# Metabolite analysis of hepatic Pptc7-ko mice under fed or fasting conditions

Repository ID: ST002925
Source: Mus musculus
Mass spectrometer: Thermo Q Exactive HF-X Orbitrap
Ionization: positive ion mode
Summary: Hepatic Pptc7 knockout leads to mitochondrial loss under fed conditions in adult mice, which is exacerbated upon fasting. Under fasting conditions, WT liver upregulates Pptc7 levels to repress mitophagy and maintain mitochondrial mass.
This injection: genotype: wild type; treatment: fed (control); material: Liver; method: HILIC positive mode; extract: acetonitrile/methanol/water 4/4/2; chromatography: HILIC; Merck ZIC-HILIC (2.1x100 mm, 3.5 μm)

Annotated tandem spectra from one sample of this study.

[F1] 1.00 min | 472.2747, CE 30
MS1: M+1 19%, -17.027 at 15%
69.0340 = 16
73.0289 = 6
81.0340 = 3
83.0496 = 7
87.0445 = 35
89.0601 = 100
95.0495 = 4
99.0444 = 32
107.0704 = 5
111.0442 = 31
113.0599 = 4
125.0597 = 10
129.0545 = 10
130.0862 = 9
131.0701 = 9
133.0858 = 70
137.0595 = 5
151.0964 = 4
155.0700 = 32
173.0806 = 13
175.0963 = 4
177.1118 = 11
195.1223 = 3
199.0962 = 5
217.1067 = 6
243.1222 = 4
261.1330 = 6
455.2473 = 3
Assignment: Main product ions: 133.0858 C6H13O3+, 89.0601 C4H9O2+. Composition C20H42NO11+; not identified further.

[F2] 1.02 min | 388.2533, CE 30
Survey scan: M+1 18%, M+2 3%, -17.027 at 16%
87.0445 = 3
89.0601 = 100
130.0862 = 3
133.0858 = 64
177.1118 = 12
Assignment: Fragment formulas: 133.0858 C6H13O3+, 89.0601 C4H9O2+. [M+NH4]+ of C16H34O9: Octaethylene glycol, OCCOCCOCCOCCOCCOCCOCCOCCO. Likely class: Organooxygen compounds.
Possible structures for C16H34O9 [M+NH4]+ (probability): 91% Octaethylene glycol, OCCOCCOCCOCCOCCOCCOCCOCCO; 9% none of these

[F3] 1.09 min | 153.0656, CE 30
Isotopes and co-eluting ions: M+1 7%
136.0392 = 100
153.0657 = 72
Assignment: Ion C7H9N2O2+, likely [M+H]+ of C7H8N2O2; structure open.
Possible structures for C7H8N2O2 [M+H]+ (probability): 38% N1-Methyl-4-pyridone-3-carboxamide, Cn1ccc(=O)c(C(N)=O)c1; 62% none of these

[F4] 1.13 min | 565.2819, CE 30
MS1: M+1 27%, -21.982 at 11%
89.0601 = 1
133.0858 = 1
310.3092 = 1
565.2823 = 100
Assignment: Ion C24H46NaO13+, likely [M+Na]+ of C24H46O13; structure open. Another ion of the same compound would help confirm this.

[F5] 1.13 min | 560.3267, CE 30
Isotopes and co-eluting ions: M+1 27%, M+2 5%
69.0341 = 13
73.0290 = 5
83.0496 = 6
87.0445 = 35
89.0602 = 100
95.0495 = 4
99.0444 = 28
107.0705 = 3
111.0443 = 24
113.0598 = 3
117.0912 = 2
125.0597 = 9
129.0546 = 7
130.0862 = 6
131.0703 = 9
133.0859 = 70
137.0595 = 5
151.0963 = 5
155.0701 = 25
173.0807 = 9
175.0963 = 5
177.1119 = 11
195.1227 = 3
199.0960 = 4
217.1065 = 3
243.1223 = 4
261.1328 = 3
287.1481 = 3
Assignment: Assigned ions: 155.0701 C8H11O3+, 133.0859 C6H13O3+, 111.0443 C6H7O2+, 99.0444 C5H7O2+, 89.0602 C4H9O2+, 87.0445 C4H7O2+. Ion C24H50NO13+, likely [M+NH4]+ of C24H46O13; structure open.

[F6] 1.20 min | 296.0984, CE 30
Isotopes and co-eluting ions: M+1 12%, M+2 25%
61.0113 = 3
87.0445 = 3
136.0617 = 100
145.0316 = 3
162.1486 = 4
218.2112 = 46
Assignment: Ion C11H14N5O5+, likely [M+H]+ of C11H13N5O5; structure open.
Possible structures for C11H13N5O5 [M+H]+ (probability): 36% Nc1ncnc2c1ncn2C1OC(COC=O)C(O)C1O; 64% none of these

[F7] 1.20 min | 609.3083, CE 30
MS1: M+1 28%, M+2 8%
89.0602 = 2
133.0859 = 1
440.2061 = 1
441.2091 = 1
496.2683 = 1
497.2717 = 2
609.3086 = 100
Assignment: Ion C26H50NaO14+, likely [M+Na]+ of C26H50O14; structure open. Another ion of the same compound would help confirm this.

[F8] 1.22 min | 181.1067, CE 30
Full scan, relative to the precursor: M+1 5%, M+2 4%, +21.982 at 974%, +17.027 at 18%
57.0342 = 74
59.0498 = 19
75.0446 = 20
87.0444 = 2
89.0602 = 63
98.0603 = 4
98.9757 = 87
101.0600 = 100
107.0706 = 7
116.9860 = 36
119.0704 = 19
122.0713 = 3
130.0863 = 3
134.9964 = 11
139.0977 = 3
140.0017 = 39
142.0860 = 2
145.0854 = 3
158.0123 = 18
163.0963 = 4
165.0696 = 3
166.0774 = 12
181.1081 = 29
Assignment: Fragment formulas: 101.0600 C5H9O2+, 57.0342 C3H5O+. Ion C7H17O5+, likely [M+H]+ of C7H16O5; structure open.
Possible structures for C7H16O5 [M+H]+ (probability): 15% 3-[2-(2-hydroxyethoxy)ethoxy]propane-1,2-diol, OCCOCCOCC(O)CO (in silico); 11% 1,3-bis(2-hydroxyethoxy)propan-2-ol, OCCOCC(O)COCCO; 4% 2,3-bis(2-hydroxyethoxy)propan-1-ol, OCCOCC(CO)OCCO; 70% none of these

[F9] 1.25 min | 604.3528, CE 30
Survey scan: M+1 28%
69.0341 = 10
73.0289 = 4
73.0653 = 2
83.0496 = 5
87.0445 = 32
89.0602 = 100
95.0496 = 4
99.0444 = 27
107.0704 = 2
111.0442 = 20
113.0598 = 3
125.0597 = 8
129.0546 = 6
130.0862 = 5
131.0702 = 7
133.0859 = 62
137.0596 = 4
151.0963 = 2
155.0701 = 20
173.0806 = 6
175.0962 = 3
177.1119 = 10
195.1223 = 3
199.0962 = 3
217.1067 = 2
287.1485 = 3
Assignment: Main product ions: 133.0859 C6H13O3+, 89.0602 C4H9O2+, 87.0445 C4H7O2+. Ion C26H54NO14+, likely [M+NH4]+ of C26H50O14; structure open.

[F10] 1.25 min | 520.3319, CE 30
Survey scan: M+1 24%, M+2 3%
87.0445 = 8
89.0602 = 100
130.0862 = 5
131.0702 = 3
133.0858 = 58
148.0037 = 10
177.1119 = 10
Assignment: Peaks explained: 177.1119 C8H17O4+, 133.0858 C6H13O3+, 89.0602 C4H9O2+, 87.0445 C4H7O2+. Composition C22H50NO12+; not identified further. Likely class: Organooxygen compounds.

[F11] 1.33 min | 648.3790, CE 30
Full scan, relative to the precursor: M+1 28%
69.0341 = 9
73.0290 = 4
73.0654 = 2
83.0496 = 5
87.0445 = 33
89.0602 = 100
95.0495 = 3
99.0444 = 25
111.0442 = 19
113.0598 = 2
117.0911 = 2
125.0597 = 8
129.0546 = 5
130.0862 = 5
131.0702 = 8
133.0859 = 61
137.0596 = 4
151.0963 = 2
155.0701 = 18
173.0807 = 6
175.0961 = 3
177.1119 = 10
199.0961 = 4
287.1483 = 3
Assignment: Assigned ions: 133.0859 C6H13O3+, 99.0444 C5H7O2+, 89.0602 C4H9O2+, 87.0445 C4H7O2+. Ion C28H58NO15+, likely [M+NH4]+ of C28H54O15; structure open.
Possible structures for C28H54O15 [M+NH4]+ (probability): 14% OCCOCCOCCOCCOCCOCCOC1COC2C(OCCOCCOCCOCCOCCO)COC12 (in silico); 86% none of these

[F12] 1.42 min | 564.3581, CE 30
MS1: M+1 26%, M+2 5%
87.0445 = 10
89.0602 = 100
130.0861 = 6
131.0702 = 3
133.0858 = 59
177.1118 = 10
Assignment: Assigned ions: 177.1118 C8H17O4+, 133.0858 C6H13O3+, 89.0602 C4H9O2+. Composition C24H54NO13+; not identified further. Likely class: Organooxygen compounds.

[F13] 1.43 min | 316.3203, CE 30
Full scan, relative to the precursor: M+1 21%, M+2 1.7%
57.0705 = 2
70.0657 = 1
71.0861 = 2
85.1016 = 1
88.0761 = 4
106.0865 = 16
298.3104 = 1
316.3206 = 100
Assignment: Fragments: 298.3104 C19H40NO+, 85.1016 C6H13+, 71.0861 C5H11+, 57.0705 C4H9+. Composition C19H42NO2+; not identified further.

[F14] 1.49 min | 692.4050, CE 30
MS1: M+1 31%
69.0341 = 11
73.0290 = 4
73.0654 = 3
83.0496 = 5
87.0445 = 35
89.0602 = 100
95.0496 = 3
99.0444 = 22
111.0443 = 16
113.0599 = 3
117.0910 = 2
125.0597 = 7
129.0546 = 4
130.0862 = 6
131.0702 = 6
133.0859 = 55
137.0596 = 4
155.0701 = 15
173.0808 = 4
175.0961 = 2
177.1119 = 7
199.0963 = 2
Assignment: Composition C30H62NO16+; not identified further.

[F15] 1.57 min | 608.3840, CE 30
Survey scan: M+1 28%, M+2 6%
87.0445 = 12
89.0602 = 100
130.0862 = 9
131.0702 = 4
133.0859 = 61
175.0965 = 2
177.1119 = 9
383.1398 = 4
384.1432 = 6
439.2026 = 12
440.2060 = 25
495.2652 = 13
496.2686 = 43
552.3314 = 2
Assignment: Assigned ions: 177.1119 C8H17O4+, 133.0859 C6H13O3+, 89.0602 C4H9O2+, 87.0445 C4H7O2+. [M+NH4]+ of C26H54O14: HO-PEG13-OH, OCCOCCOCCOCCOCCOCCOCCOCCOCCOCCOCCOCCOCCO.
Possible structures for C26H54O14 [M+NH4]+ (probability): 92% HO-PEG13-OH, OCCOCCOCCOCCOCCOCCOCCOCCOCCOCCOCCOCCOCCO; 8% none of these

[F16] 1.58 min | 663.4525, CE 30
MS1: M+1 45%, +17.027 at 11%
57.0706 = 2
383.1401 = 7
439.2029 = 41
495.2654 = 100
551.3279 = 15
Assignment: Peaks explained: 495.2654 C30H40O4P+, 439.2029 C26H32O4P+. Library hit: Tris(2,4-di-tert-butylphenyl)phosphate; C42H63O4P; [M+H]+; CC(C)(C)c1ccc(OP(=O)(Oc2ccc(C(C)(C)C)cc2C(C)(C)C)Oc2ccc(C(C)(C)C)cc2C(C)(C)C)c(C(C)(C)C)c1.

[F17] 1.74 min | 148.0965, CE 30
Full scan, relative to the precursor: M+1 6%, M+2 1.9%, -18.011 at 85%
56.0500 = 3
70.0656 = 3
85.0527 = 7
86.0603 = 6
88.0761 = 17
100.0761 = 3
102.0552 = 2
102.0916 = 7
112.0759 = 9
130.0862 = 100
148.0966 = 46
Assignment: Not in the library, but it fragments like a known compound (OCCCNCC(O)CO) offset by -2.0157 = -H2. That gives C6H13NO3 ([M+H]+). Suggests two fewer hydrogens (one more ring or double bond).

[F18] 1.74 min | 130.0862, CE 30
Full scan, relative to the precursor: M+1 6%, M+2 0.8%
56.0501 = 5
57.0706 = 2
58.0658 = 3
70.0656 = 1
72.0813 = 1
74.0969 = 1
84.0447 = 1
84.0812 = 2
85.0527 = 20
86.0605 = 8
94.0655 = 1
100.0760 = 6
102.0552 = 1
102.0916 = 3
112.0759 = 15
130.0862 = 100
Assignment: Composition C6H12NO2+; not identified further.

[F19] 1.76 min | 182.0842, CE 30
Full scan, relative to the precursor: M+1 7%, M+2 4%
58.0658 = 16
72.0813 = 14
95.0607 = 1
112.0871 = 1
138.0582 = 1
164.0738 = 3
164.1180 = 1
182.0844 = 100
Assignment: Peaks explained: 164.0738 C6H14NO2S+, 138.0582 C4H12NO2S+, 72.0813 C4H10N+, 58.0658 C3H8N+. Ion C6H16NO3S+, likely [M+H]+ of C6H15NO3S; structure open.
Possible structures for C6H15NO3S [M+H]+ (probability): 14% CN(C)CCS(=O)(=O)CCO (in silico); 86% none of these

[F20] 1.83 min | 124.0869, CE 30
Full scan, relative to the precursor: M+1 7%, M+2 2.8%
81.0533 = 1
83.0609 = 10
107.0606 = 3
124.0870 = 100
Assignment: Fragment formulas: 107.0606 C6H7N2+, 83.0609 C4H7N2+. Composition C6H10N3+; not identified further.

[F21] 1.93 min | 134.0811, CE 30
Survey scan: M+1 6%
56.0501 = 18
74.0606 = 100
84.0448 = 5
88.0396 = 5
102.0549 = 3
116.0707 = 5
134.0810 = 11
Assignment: Fragment formulas: 116.0707 C5H10NO2+, 84.0448 C4H6NO+, 74.0606 C3H8NO+, 56.0501 C3H6N+. Composition C5H12NO3+; not identified further. Likely class: Carboxylic acids and derivatives.

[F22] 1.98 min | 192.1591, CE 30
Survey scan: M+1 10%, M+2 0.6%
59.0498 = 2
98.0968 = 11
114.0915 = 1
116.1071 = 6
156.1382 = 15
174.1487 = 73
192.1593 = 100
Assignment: Peaks explained: 174.1487 C9H20NO2+, 156.1382 C9H18NO+, 98.0968 C6H12N+. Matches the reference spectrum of Triisopropanolamine. Formula C9H21NO3, ion [M+H]+, structure CC(O)CN(CC(C)O)CC(C)O.
